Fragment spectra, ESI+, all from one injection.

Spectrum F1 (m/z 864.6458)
'115.0856','10';
'184.0726','100' (C5H15NO4P+);
'191.0087','12';
'203.9748','12';
'211.8776','10';
'309.0934','12';
'455.2150','12';
'475.3440','12' (C32H45NO2+•);
'574.3604','12' (C30H55O8P+•)
Interpretation: Lipid: PC 42:5 (C50H90NO8P, [M+H]+).

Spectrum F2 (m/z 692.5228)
'148.0410','13';
'184.0728','12' (C5H15NO4P+);
'354.0630','13';
'442.3022','14';
'577.5186','100'
Interpretation: Composition C37H75NO8P+; not identified further. Likely class: Glycerophospholipids. Estimated probability 0.91.

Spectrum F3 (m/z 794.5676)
'86.0961','8' (C5H12N+);
'146.9814','19';
'184.0728','91' (C5H15NO4P+);
'346.6843','8';
'463.4501','8' (C31H59O2+);
'520.7969','8';
'587.8192','8';
'589.5530','9' (C39H73O3+);
'611.5419','8';
'625.6707','7';
'653.5482','100' (C43H73O4+);
'735.5264','53'
Interpretation: Composition C45H81NO8P+; not identified further. Likely class: Glycerophospholipids. Estimated probability 0.97.

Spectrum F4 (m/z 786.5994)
'184.0728','100' (C5H15NO4P+);
'786.5901','5' (C44H85NO8P+ precursor)
Interpretation: PC 36:2, C44H84NO8P, [M+H]+; phosphatidylcholine by its class-specific fragments. Only the total of carbons and double bonds is known.

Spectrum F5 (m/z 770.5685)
'184.0728','100' (C5H15NO4P+);
'629.5475','23' (C41H73O4+)
Interpretation: Composition C43H81NO8P+; not identified further. Likely class: Glycerophospholipids. Estimated probability 0.99.

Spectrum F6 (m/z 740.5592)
'73.9870','20' (CNO3+);
'74.0962','32' (C4H12N+);
'98.0451','27';
'129.1497','23';
'141.0211','24';
'290.0909','28' (C12H19O6P+•);
'342.3062','30';
'363.2868','100' (C23H39O3+);
'378.2739','31' (C23H38O4+•);
'515.7634','26';
'530.0627','27'
Interpretation: Composition C42H79NO7P+; not identified further. Likely class: Glycerophospholipids. Estimated probability 0.90.

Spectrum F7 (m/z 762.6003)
'184.0728','100' (C5H15NO4P+);
'762.5933','8' (C42H85NO8P+ precursor)
Interpretation: Ion C42H85NO8P+, likely [M+H]+ of C42H84NO8P; structure open. Likely class: Glycerophospholipids. Estimated probability 1.00.

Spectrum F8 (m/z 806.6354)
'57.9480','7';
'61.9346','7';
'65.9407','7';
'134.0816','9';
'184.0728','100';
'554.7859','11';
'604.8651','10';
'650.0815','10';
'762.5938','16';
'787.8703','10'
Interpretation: Unassigned.

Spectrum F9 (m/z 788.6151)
'184.0729','100' (C5H15NO4P+);
'788.6144','6' (C44H87NO8P+ precursor)
Interpretation: Ion C44H87NO8P+, likely [M+H]+ of C44H86NO8P; structure open. Likely class: Glycerophospholipids. Estimated probability 0.99.

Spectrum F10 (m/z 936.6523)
'111.1356','17';
'288.8542','20';
'373.6901','24';
'438.8726','21';
'464.5654','23';
'659.5935','100' (C43H79O4+)
Interpretation: phosphatidylinositol; PI 40:2; C49H91O13P; [M+NH4]+.

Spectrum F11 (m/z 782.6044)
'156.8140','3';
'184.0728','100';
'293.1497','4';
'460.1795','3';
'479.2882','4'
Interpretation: Composition C43H86NNaO7P+; not identified further. Likely class: Glycerophospholipids. Another ion of the same compound would help confirm this. Estimated probability 0.96.

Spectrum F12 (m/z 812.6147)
'184.0728','100' (C5H15NO4P+);
'812.6118','5' (C46H87NO8P+ precursor)
Interpretation: Level 3: PC 38:3 | C46H86NO8P | [M+H]+.

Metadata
Organism or sample type: Homo sapiens
Instrument: Thermo Q Exactive Orbitrap
Material: prostate cancer cells
Extract: butanol-methanol 1:1
Genotype: THEM6 overexpression
Strain: CWR22res
Sample metadata: condition: CWR22res_T6_OE; chromatography: Reversed phase; Acquity CSH C18 (100 x 2.1mm, 1.7um)
Project: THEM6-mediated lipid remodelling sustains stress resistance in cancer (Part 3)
